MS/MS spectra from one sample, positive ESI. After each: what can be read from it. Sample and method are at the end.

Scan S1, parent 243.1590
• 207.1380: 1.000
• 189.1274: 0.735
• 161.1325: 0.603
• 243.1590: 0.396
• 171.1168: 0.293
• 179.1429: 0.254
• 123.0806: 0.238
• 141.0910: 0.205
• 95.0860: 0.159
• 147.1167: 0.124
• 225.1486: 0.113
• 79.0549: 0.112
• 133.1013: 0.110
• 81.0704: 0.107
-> Ion formula C13H23O4+; adduct and structure open. tR 7.2 min.
Peaks:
- 243.1590 C13H23O4+ (precursor)
- 225.1486 C13H21O3+ (loss of H2O)
- 207.1380 C13H19O2+ (loss of 2 H2O)
- 189.1274 C13H17O+ (loss of 3 H2O)
- 179.1429 C12H19O+ (loss of CH2O2 + H2O)
- 171.1168 C13H15+ (loss of H8O4)
- 161.1325 C12H17+ (loss of CH6O4)
- 147.1167 C11H15+ (loss of C2H8O4)
- 141.0910 C8H13O2+
- 133.1013 C10H13+
- 123.0806 C8H11O+
- 95.0860 C7H11+
- 81.0704 C6H9+
- 79.0549 C6H7+

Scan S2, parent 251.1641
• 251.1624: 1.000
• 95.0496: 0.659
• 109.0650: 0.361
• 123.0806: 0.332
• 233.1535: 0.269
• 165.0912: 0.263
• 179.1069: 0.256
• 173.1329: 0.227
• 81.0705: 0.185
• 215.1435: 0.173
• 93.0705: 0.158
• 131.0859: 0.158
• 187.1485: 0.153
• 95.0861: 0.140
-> Unknown. tR 7.4 min.

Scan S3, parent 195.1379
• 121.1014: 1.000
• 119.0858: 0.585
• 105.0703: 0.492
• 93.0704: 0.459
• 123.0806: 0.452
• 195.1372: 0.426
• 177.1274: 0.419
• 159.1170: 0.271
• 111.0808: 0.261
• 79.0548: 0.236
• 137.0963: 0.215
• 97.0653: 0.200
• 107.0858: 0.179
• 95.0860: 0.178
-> Ion formula C12H19O2+; adduct and structure open. tR 7.3 min.
Peaks:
- 195.1372 C12H19O2+ (precursor)
- 177.1274 C12H17O+ (loss of H2O)
- 159.1170 C12H15+ (loss of 2 H2O)
- 137.0963 C9H13O+ (loss of C3H6O)
- 123.0806 C8H11O+ (loss of C4H8O)
- 119.0858 C9H11+ (loss of C3H8O2)
- 111.0808 C7H11O+ (loss of C5H8O)
- 107.0858 C8H11+ (loss of C4H8O2)
- 105.0703 C8H9+ (loss of C4H10O2)
- 97.0653 C6H9O+ (loss of C6H10O)
- 95.0860 C7H11+
- 93.0704 C7H9+
- 79.0548 C6H7+

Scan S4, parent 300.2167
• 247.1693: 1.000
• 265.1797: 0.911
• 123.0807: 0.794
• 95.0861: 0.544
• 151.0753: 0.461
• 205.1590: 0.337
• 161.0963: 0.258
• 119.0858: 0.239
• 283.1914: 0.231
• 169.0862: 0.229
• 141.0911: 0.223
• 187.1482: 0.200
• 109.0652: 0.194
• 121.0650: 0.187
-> Ion formula C16H30NO4+; adduct and structure open. tR 7.5 min.
Peaks:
- 283.1914 C16H27O4+ (loss of NH3)
- 265.1797 C16H25O3+ (loss of H2O + NH3)
- 247.1693 C16H23O2+ (loss of 2 H2O + NH3)
- 205.1590 C14H21O+ (loss of C2H9NO3)
- 187.1482 C14H19+
- 169.0862 C9H13O3+
- 161.0963 C11H13O+
- 151.0753 C9H11O2+
- 141.0911 C8H13O2+
- 123.0807 C8H11O+
- 121.0650 C8H9O+
- 119.0858 C9H11+
- 109.0652 C7H9O+
- 95.0861 C7H11+

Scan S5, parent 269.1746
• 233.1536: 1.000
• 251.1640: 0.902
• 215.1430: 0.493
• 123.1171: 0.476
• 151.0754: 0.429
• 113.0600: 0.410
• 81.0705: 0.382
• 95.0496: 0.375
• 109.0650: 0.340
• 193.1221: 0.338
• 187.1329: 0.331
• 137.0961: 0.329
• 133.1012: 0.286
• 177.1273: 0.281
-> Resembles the [M+H-H2O]+ spectrum of FA 18:2;O3 (m/z 311.2217); the precursor differs by -C3H6. 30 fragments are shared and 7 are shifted. That gives C15H25O4+. The formula is firmer than the structure. tR 7.5 min.
Peaks:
- 251.1640 C15H23O3+ (loss of H2O)
- 233.1536 C15H21O2+ (loss of 2 H2O)
- 215.1430 C15H19O+ (loss of 3 H2O)
- 193.1221 C12H17O2+ (loss of C3H8O2)
- 177.1273 C12H17O+ (loss of C3H8O3)
- 137.0961 C9H13O+
- 133.1012 C10H13+
- 123.1171 C9H15+
- 109.0650 C7H9O+
- 95.0496 C6H7O+
- 81.0705 C6H9+

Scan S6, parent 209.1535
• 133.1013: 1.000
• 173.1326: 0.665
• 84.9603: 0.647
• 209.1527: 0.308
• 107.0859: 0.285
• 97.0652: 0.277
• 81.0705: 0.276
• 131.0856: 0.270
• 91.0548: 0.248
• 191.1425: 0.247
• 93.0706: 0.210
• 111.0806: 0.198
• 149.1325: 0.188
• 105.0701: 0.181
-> Ion formula C13H21O2+; adduct and structure open. tR 7.5 min.
Peaks:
- 209.1527 C13H21O2+ (precursor)
- 173.1326 C13H17+ (loss of 2 H2O)
- 149.1325 C11H17+ (loss of C2H4O2)
- 133.1013 C10H13+ (loss of C3H8O2)
- 131.0856 C10H11+ (loss of C3H10O2)
- 111.0806 C7H11O+ (loss of C6H10O)
- 107.0859 C8H11+
- 105.0701 C8H9+
- 97.0652 C6H9O+
- 93.0706 C7H9+
- 91.0548 C7H7+
- 81.0705 C6H9+

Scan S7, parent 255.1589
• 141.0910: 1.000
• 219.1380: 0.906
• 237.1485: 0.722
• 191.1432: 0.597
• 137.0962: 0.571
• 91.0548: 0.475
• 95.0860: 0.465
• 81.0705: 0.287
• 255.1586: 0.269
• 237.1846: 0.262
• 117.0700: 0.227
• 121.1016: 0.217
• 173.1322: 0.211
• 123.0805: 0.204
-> Ion C14H23O4+, likely [M+H]+ of C14H22O4; structure open. tR 7.5 min.
Peaks:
- 255.1586 C14H23O4+ (precursor)
- 237.1485 C14H21O3+ (loss of H2O)
- 219.1380 C14H19O2+ (loss of 2 H2O)
- 191.1432 C13H19O+ (loss of CH2O2 + H2O)
- 173.1322 C13H17+ (loss of CH6O4)
- 141.0910 C8H13O2+
- 137.0962 C9H13O+
- 123.0805 C8H11O+
- 117.0700 C9H9+
- 95.0860 C7H11+
- 91.0548 C7H7+
- 81.0705 C6H9+

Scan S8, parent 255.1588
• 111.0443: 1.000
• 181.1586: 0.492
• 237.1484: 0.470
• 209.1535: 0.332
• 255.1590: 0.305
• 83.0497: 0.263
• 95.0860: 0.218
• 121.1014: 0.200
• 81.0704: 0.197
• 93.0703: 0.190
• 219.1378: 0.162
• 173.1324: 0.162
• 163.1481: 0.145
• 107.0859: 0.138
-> Ion formula C14H23O4+; adduct and structure open. tR 7.4 min.
Peaks:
- 255.1590 C14H23O4+ (precursor)
- 237.1484 C14H21O3+ (loss of H2O)
- 219.1378 C14H19O2+ (loss of 2 H2O)
- 209.1535 C13H21O2+ (loss of CH2O2)
- 181.1586 C12H21O+ (loss of C2H2O3)
- 173.1324 C13H17+ (loss of CH6O4)
- 163.1481 C12H19+ (loss of C2H4O4)
- 111.0443 C6H7O2+
- 107.0859 C8H11+
- 95.0860 C7H11+
- 93.0703 C7H9+
- 83.0497 C5H7O+
- 81.0704 C6H9+

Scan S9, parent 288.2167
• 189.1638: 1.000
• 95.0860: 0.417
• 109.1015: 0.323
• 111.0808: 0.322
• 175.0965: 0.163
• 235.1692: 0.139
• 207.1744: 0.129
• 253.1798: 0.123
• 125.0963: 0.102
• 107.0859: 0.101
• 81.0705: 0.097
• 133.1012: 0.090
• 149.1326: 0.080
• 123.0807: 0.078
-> Ion formula C15H30NO4+; adduct and structure open. tR 7.5 min.
Peaks:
- 253.1798 C15H25O3+ (loss of H2O + NH3)
- 235.1692 C15H23O2+ (loss of 2 H2O + NH3)
- 207.1744 C14H23O+ (loss of CH7NO3)
- 189.1638 C14H21+ (loss of CH9NO4)
- 175.0965 C8H15O4+
- 149.1326 C11H17+
- 133.1012 C10H13+
- 125.0963 C8H13O+
- 123.0807 C8H11O+
- 111.0808 C7H11O+
- 109.1015 C8H13+
- 107.0859 C8H11+
- 95.0860 C7H11+
- 81.0705 C6H9+

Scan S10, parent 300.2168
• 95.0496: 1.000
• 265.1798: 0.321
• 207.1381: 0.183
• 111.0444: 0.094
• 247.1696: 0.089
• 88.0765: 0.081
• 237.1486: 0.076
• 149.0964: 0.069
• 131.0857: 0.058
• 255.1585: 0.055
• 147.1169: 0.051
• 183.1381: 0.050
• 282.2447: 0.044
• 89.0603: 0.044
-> Ion C16H30NO4+, likely [M+NH4]+ of C16H26O4; structure open. tR 7.1 min.
Peaks:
- 265.1798 C16H25O3+ (loss of H2O + NH3)
- 247.1696 C16H23O2+ (loss of 2 H2O + NH3)
- 237.1486 C14H21O3+ (loss of C2H9NO)
- 207.1381 C13H19O2+ (loss of C3H11NO2)
- 183.1381 C11H19O2+
- 149.0964 C10H13O+
- 147.1169 C11H15+
- 131.0857 C10H11+
- 111.0444 C6H7O2+
- 95.0496 C6H7O+

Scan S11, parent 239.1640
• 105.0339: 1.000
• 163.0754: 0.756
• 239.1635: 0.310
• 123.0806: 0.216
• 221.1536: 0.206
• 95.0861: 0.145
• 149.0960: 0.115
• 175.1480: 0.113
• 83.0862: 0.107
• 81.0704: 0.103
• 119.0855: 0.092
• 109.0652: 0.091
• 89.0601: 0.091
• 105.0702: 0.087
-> Ion formula C14H23O3+; adduct and structure open. tR 7.1 min.
Peaks:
- 239.1635 C14H23O3+ (precursor)
- 221.1536 C14H21O2+ (loss of H2O)
- 175.1480 C13H19+ (loss of CH2O2 + H2O)
- 149.0960 C10H13O+ (loss of C4H10O2)
- 123.0806 C8H11O+
- 119.0855 C9H11+
- 109.0652 C7H9O+
- 105.0702 C8H9+
- 105.0339 C7H5O+
- 95.0861 C7H11+
- 83.0862 C6H11+
- 81.0704 C6H9+

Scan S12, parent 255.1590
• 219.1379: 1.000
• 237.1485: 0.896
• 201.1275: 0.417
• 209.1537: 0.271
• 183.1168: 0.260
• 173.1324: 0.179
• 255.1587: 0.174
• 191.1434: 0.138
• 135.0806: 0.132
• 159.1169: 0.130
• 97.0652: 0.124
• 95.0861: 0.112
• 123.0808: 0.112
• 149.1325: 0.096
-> Ion C14H23O4+, likely [M+H]+ of C14H22O4; structure open. tR 7.1 min.
Peaks:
- 255.1587 C14H23O4+ (precursor)
- 237.1485 C14H21O3+ (loss of H2O)
- 219.1379 C14H19O2+ (loss of 2 H2O)
- 209.1537 C13H21O2+ (loss of CH2O2)
- 201.1275 C14H17O+ (loss of 3 H2O)
- 191.1434 C13H19O+ (loss of CH2O2 + H2O)
- 183.1168 C14H15+ (loss of H8O4)
- 173.1324 C13H17+ (loss of CH6O4)
- 159.1169 C12H15+ (loss of C2H8O4)
- 149.1325 C11H17+
- 135.0806 C9H11O+
- 123.0808 C8H11O+
- 97.0652 C6H9O+
- 95.0861 C7H11+

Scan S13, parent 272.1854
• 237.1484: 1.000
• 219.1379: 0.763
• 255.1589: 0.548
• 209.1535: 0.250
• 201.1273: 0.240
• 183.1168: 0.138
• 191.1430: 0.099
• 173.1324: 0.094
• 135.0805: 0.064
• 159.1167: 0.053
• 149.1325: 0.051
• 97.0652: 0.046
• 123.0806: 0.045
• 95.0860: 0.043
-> Ion C14H26NO4+, likely [M+NH4]+ of C14H22O4; structure open. tR 7.2 min.
Peaks:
- 255.1589 C14H23O4+ (loss of NH3)
- 237.1484 C14H21O3+ (loss of H2O + NH3)
- 219.1379 C14H19O2+ (loss of 2 H2O + NH3)
- 209.1535 C13H21O2+ (loss of CH5NO2)
- 201.1273 C14H17O+ (loss of H9NO3)
- 191.1430 C13H19O+ (loss of CH7NO3)
- 183.1168 C14H15+ (loss of H11NO4)
- 173.1324 C13H17+ (loss of CH9NO4)
- 159.1167 C12H15+
- 149.1325 C11H17+
- 135.0805 C9H11O+
- 123.0806 C8H11O+
- 97.0652 C6H9O+
- 95.0860 C7H11+

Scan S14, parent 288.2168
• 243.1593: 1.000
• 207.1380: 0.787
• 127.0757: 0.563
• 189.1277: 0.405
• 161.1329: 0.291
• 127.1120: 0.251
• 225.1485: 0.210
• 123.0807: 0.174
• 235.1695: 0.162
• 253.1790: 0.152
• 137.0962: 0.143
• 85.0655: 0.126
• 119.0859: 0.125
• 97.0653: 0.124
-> Ion C15H30NO4+, likely [M+NH4]+ of C15H26O4; structure open. tR 7.2 min.
Peaks:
- 243.1593 C13H23O4+ (loss of C2H7N)
- 235.1695 C15H23O2+ (loss of 2 H2O + NH3)
- 225.1485 C13H21O3+ (loss of C2H9NO)
- 207.1380 C13H19O2+ (loss of C2H11NO2)
- 189.1277 C13H17O+ (loss of C2H13NO3)
- 161.1329 C12H17+
- 137.0962 C9H13O+
- 127.1120 C8H15O+
- 127.0757 C7H11O2+
- 123.0807 C8H11O+
- 119.0859 C9H11+
- 97.0653 C6H9O+
- 85.0655 C5H9O+

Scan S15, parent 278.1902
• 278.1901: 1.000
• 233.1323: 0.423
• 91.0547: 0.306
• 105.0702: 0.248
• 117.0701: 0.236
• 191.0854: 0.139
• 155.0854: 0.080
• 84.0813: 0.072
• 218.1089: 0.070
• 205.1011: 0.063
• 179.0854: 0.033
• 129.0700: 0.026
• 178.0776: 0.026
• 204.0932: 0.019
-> Ion formula C20H24N+; adduct and structure open. Likely class: Dibenzocycloheptenes. tR 7.5 min.
Peaks:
- 278.1901 C20H24N+ (precursor)
- 233.1323 C18H17+ (loss of C2H7N)
- 218.1089 C17H14+•
- 205.1011 C16H13+ (loss of C4H11N)
- 191.0854 C15H11+ (loss of C5H13N)
- 179.0854 C14H11+ (loss of C6H13N)
- 155.0854 C12H11+
- 129.0700 C10H9+
- 117.0701 C9H9+
- 105.0702 C8H9+
- 91.0547 C7H7+
- 84.0813 C5H10N+

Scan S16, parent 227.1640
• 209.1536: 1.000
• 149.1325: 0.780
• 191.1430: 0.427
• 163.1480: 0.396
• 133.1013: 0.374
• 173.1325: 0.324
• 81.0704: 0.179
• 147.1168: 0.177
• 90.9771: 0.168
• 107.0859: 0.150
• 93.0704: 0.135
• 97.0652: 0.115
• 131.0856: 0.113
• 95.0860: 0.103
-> Ion formula C13H23O3+; adduct and structure open. tR 7.6 min.
Peaks:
- 209.1536 C13H21O2+ (loss of H2O)
- 191.1430 C13H19O+ (loss of 2 H2O)
- 173.1325 C13H17+ (loss of 3 H2O)
- 163.1480 C12H19+ (loss of CH2O2 + H2O)
- 149.1325 C11H17+ (loss of C2H6O3)
- 147.1168 C11H15+ (loss of C2H8O3)
- 133.1013 C10H13+ (loss of C3H10O3)
- 131.0856 C10H11+ (loss of C3H12O3)
- 107.0859 C8H11+
- 97.0652 C6H9O+
- 95.0860 C7H11+
- 93.0704 C7H9+
- 81.0704 C6H9+

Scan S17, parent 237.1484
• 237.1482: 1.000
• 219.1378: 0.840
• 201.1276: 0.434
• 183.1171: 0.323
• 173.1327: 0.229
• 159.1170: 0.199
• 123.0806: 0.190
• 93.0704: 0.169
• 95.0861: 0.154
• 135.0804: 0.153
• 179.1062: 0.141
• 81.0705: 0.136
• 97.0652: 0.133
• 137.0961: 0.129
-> Ion formula C14H21O3+; adduct and structure open. tR 7.2 min.
Peaks:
- 237.1482 C14H21O3+ (precursor)
- 219.1378 C14H19O2+ (loss of H2O)
- 201.1276 C14H17O+ (loss of 2 H2O)
- 183.1171 C14H15+ (loss of 3 H2O)
- 179.1062 C11H15O2+ (loss of C3H6O)
- 173.1327 C13H17+ (loss of CH2O2 + H2O)
- 159.1170 C12H15+ (loss of C2H6O3)
- 137.0961 C9H13O+
- 135.0804 C9H11O+
- 123.0806 C8H11O+
- 97.0652 C6H9O+
- 95.0861 C7H11+
- 93.0704 C7H9+
- 81.0705 C6H9+

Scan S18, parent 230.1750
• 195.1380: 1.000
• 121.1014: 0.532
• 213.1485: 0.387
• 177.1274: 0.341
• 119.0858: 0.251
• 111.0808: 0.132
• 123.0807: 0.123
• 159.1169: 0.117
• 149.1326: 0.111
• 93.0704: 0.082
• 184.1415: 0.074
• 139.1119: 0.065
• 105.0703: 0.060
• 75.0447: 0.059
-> Ion C12H24NO3+, likely [M+NH4]+ of C12H20O3; structure open. tR 7.3 min.
Peaks:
- 213.1485 C12H21O3+ (loss of NH3)
- 195.1380 C12H19O2+ (loss of H2O + NH3)
- 177.1274 C12H17O+ (loss of 2 H2O + NH3)
- 159.1169 C12H15+ (loss of H9NO3)
- 149.1326 C11H17+ (loss of CH7NO3)
- 139.1119 C9H15O+ (loss of C3H9NO2)
- 123.0807 C8H11O+
- 119.0858 C9H11+
- 111.0808 C7H11O+
- 105.0703 C8H9+
- 93.0704 C7H9+
- 75.0447 C3H7O2+

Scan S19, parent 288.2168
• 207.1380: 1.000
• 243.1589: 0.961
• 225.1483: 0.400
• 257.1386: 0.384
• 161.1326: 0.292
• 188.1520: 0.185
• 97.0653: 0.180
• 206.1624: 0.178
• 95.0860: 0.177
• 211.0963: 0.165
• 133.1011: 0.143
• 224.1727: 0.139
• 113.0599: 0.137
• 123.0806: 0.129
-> Ion C15H30NO4+, likely [M+NH4]+ of C15H26O4; structure open. tR 7.3 min.
Peaks:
- 243.1589 C13H23O4+ (loss of C2H7N)
- 225.1483 C13H21O3+ (loss of C2H9NO)
- 207.1380 C13H19O2+ (loss of C2H11NO2)
- 161.1326 C12H17+
- 133.1011 C10H13+
- 123.0806 C8H11O+
- 113.0599 C6H9O2+
- 97.0653 C6H9O+
- 95.0860 C7H11+

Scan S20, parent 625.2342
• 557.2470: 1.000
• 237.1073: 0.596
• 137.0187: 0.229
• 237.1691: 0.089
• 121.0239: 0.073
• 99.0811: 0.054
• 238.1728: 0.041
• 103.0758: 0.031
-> No confident match or formula. tR 7.4 min.

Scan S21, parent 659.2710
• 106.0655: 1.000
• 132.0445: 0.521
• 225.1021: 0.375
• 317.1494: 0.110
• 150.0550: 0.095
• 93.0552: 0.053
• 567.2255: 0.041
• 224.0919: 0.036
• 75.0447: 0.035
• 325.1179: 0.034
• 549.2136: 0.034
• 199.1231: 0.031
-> Ion C35H39N4O9+, likely [M+H]+ of C35H38N4O9; structure open. tR 7.5 min.
Peaks:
- 567.2255 C32H31N4O6+ (loss of C3H8O3)
- 225.1021 C14H13N2O+
- 150.0550 C8H8NO2+
- 132.0445 C8H6NO+
- 106.0655 C7H8N+
- 93.0552 C3H9O3+
Chance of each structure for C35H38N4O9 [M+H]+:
- 0.20 O=C(Nc1ccc(Cc2ccc(NC(=O)OCC(O)CO)cc2)cc1)Nc1ccc(Cc2ccc(NC(=O)OCC(O)CO)cc2)cc1 (in silico)
- 0.80 something else

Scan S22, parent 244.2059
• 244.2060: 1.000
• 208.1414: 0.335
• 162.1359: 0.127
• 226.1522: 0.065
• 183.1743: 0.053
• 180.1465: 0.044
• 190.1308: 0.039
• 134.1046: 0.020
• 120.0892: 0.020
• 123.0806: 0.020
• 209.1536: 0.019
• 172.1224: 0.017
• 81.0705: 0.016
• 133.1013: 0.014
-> Unknown. tR 7.3 min.

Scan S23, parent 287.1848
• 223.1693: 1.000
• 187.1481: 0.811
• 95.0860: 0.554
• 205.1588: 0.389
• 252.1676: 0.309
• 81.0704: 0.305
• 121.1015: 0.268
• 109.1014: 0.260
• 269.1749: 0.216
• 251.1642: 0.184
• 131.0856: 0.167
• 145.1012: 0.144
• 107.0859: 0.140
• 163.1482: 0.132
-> Ion C15H27O5+, likely [M+H]+ of C15H26O5; structure open. tR 7.5 min.
Peaks:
- 269.1749 C15H25O4+ (loss of H2O)
- 251.1642 C15H23O3+ (loss of 2 H2O)
- 223.1693 C14H23O2+ (loss of CH2O2 + H2O)
- 205.1588 C14H21O+ (loss of CH6O4)
- 187.1481 C14H19+
- 163.1482 C12H19+
- 145.1012 C11H13+
- 131.0856 C10H11+
- 109.1014 C8H13+
- 107.0859 C8H11+
- 95.0860 C7H11+
- 81.0704 C6H9+

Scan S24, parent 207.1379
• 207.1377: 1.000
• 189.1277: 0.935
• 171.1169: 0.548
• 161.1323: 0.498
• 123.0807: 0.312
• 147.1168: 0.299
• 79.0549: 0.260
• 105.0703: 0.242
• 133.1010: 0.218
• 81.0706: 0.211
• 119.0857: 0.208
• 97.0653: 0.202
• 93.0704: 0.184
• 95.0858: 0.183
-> Ion formula C13H19O2+; adduct and structure open. tR 7.2 min.
Peaks:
- 207.1377 C13H19O2+ (precursor)
- 189.1277 C13H17O+ (loss of H2O)
- 171.1169 C13H15+ (loss of 2 H2O)
- 161.1323 C12H17+ (loss of CH2O2)
- 147.1168 C11H15+ (loss of C2H4O2)
- 133.1010 C10H13+ (loss of C3H6O2)
- 123.0807 C8H11O+ (loss of C5H8O)
- 119.0857 C9H11+ (loss of C4H8O2)
- 105.0703 C8H9+
- 97.0653 C6H9O+
- 95.0858 C7H11+
- 93.0704 C7H9+
- 81.0706 C6H9+
- 79.0549 C6H7+

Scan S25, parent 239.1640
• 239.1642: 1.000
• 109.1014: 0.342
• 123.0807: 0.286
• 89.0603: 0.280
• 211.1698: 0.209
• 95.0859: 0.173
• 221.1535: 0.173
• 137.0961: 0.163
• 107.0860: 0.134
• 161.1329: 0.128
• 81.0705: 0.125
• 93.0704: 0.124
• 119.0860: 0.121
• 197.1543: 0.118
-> Level 3: related to the [M+H-H2O]+ ion of 5-hydroxyculmorin, CC1(C)C(O)CCC2(C)C3C(O)CC2(C)C(O)C31, with +O -CH2 (+1.9793 Da). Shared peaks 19, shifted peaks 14. That gives C14H23O3+. The scaffold is a hypothesis. tR 7.2 min.
Peaks:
- 239.1642 C14H23O3+ (precursor)
- 221.1535 C14H21O2+ (loss of H2O)
- 161.1329 C12H17+ (loss of C2H6O3)
- 137.0961 C9H13O+
- 123.0807 C8H11O+
- 119.0860 C9H11+
- 109.1014 C8H13+
- 107.0860 C8H11+
- 95.0859 C7H11+
- 93.0704 C7H9+
- 81.0705 C6H9+

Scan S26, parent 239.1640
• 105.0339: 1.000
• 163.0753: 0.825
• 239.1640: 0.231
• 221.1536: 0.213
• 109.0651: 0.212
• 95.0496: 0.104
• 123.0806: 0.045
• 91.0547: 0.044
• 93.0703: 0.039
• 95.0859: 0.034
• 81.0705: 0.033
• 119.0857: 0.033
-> Ion formula C14H23O3+; adduct and structure open. tR 7.5 min.
Peaks:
- 239.1640 C14H23O3+ (precursor)
- 221.1536 C14H21O2+ (loss of H2O)
- 123.0806 C8H11O+
- 109.0651 C7H9O+
- 105.0339 C7H5O+
- 95.0496 C6H7O+
- 91.0547 C7H7+

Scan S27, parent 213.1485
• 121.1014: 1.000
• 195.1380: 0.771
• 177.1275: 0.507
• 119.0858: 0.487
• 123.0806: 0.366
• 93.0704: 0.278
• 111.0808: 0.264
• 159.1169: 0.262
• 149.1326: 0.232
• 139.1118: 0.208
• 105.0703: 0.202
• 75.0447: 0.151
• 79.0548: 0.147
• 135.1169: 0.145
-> Ion formula C12H21O3+; adduct and structure open. tR 7.3 min.
Peaks:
- 195.1380 C12H19O2+ (loss of H2O)
- 177.1275 C12H17O+ (loss of 2 H2O)
- 159.1169 C12H15+ (loss of 3 H2O)
- 149.1326 C11H17+ (loss of CH2O2 + H2O)
- 139.1118 C9H15O+ (loss of C3H6O2)
- 135.1169 C10H15+ (loss of C2H6O3)
- 123.0806 C8H11O+ (loss of C4H10O2)
- 119.0858 C9H11+ (loss of C3H10O3)
- 111.0808 C7H11O+
- 105.0703 C8H9+
- 93.0704 C7H9+
- 79.0548 C6H7+
- 75.0447 C3H7O2+

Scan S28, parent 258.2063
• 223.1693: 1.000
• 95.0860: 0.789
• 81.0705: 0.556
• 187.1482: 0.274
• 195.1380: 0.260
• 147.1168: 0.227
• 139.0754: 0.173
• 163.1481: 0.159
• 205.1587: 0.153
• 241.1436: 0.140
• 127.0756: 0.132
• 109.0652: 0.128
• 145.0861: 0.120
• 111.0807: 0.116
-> Ion formula C14H28NO3+; adduct and structure open. tR 7.3 min.
Peaks:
- 223.1693 C14H23O2+ (loss of H2O + NH3)
- 205.1587 C14H21O+ (loss of 2 H2O + NH3)
- 195.1380 C12H19O2+ (loss of C2H9NO)
- 187.1482 C14H19+ (loss of H9NO3)
- 163.1481 C12H19+ (loss of C2H9NO3)
- 147.1168 C11H15+
- 145.0861 C7H13O3+
- 139.0754 C8H11O2+
- 127.0756 C7H11O2+
- 111.0807 C7H11O+
- 109.0652 C7H9O+
- 95.0860 C7H11+
- 81.0705 C6H9+

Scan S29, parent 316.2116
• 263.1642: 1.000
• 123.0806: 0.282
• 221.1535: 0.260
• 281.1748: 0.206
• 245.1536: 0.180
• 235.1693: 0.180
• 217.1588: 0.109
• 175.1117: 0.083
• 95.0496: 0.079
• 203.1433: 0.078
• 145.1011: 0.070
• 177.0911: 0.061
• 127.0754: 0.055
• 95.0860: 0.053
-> Ion C16H30NO5+, likely [M+NH4]+ of C16H26O5; structure open. tR 7.2 min.
Peaks:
- 281.1748 C16H25O4+ (loss of H2O + NH3)
- 263.1642 C16H23O3+ (loss of 2 H2O + NH3)
- 245.1536 C16H21O2+ (loss of H9NO3)
- 235.1693 C15H23O2+ (loss of CH7NO3)
- 221.1535 C14H21O2+ (loss of C2H9NO3)
- 217.1588 C15H21O+ (loss of CH9NO4)
- 203.1433 C14H19O+
- 145.1011 C11H13+
- 127.0754 C7H11O2+
- 123.0806 C8H11O+
- 95.0860 C7H11+
- 95.0496 C6H7O+

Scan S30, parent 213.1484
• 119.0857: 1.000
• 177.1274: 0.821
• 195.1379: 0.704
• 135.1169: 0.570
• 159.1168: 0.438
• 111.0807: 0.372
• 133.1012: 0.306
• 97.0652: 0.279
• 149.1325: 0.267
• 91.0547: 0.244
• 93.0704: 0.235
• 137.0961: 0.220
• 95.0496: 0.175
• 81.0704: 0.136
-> Ion formula C12H21O3+; adduct and structure open. tR 7.2 min.
Peaks:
- 195.1379 C12H19O2+ (loss of H2O)
- 177.1274 C12H17O+ (loss of 2 H2O)
- 159.1168 C12H15+ (loss of 3 H2O)
- 149.1325 C11H17+ (loss of CH2O2 + H2O)
- 137.0961 C9H13O+ (loss of C3H8O2)
- 135.1169 C10H15+ (loss of C2H6O3)
- 133.1012 C10H13+ (loss of C2H8O3)
- 119.0857 C9H11+ (loss of C3H10O3)
- 111.0807 C7H11O+
- 97.0652 C6H9O+
- 95.0496 C6H7O+
- 93.0704 C7H9+
- 91.0547 C7H7+
- 81.0704 C6H9+

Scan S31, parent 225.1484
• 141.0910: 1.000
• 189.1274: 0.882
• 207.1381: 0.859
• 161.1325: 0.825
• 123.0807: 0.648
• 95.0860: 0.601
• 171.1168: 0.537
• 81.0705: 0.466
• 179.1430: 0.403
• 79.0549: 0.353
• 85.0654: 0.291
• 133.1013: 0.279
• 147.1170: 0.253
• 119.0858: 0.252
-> Ion formula C13H21O3+; adduct and structure open. tR 7.2 min.
Peaks:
- 207.1381 C13H19O2+ (loss of H2O)
- 189.1274 C13H17O+ (loss of 2 H2O)
- 179.1430 C12H19O+ (loss of CH2O2)
- 171.1168 C13H15+ (loss of 3 H2O)
- 161.1325 C12H17+ (loss of CH2O2 + H2O)
- 147.1170 C11H15+ (loss of C2H6O3)
- 141.0910 C8H13O2+ (loss of C5H8O)
- 133.1013 C10H13+ (loss of C3H8O3)
- 123.0807 C8H11O+
- 119.0858 C9H11+
- 95.0860 C7H11+
- 85.0654 C5H9O+
- 81.0705 C6H9+
- 79.0549 C6H7+

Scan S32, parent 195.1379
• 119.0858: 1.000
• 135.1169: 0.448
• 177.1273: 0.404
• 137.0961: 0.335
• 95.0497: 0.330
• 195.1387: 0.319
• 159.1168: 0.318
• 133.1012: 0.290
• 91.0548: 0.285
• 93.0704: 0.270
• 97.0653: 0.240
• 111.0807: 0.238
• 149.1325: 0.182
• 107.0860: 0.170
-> Ion formula C12H19O2+; adduct and structure open. Possibly an in-source product of S30. tR 7.2 min.
Peaks:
- 195.1387 C12H19O2+ (precursor)
- 177.1273 C12H17O+ (loss of H2O)
- 159.1168 C12H15+ (loss of 2 H2O)
- 149.1325 C11H17+ (loss of CH2O2)
- 137.0961 C9H13O+ (loss of C3H6O)
- 135.1169 C10H15+ (loss of C2H4O2)
- 133.1012 C10H13+ (loss of C2H6O2)
- 119.0858 C9H11+ (loss of C3H8O2)
- 111.0807 C7H11O+ (loss of C5H8O)
- 107.0860 C8H11+ (loss of C4H8O2)
- 97.0653 C6H9O+ (loss of C6H10O)
- 95.0497 C6H7O+
- 93.0704 C7H9+
- 91.0548 C7H7+

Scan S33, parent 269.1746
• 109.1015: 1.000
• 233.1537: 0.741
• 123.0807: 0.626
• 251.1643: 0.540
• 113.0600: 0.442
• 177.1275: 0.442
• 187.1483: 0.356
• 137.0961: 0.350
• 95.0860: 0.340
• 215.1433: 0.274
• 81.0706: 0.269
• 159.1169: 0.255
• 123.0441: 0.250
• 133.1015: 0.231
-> Ion formula C15H25O4+; adduct and structure open. tR 7.3 min.
Peaks:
- 251.1643 C15H23O3+ (loss of H2O)
- 233.1537 C15H21O2+ (loss of 2 H2O)
- 215.1433 C15H19O+ (loss of 3 H2O)
- 187.1483 C14H19+ (loss of CH6O4)
- 177.1275 C12H17O+ (loss of C3H8O3)
- 159.1169 C12H15+
- 137.0961 C9H13O+
- 133.1015 C10H13+
- 123.0807 C8H11O+
- 123.0441 C7H7O2+
- 113.0600 C6H9O2+
- 109.1015 C8H13+
- 95.0860 C7H11+
- 81.0706 C6H9+

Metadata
MS platform: Q Exactive
Study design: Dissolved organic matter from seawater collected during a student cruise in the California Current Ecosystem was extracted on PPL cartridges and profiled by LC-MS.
Run type: blank
Study: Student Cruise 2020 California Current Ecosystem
Keywords: DOM, Ocean, CCE
Repository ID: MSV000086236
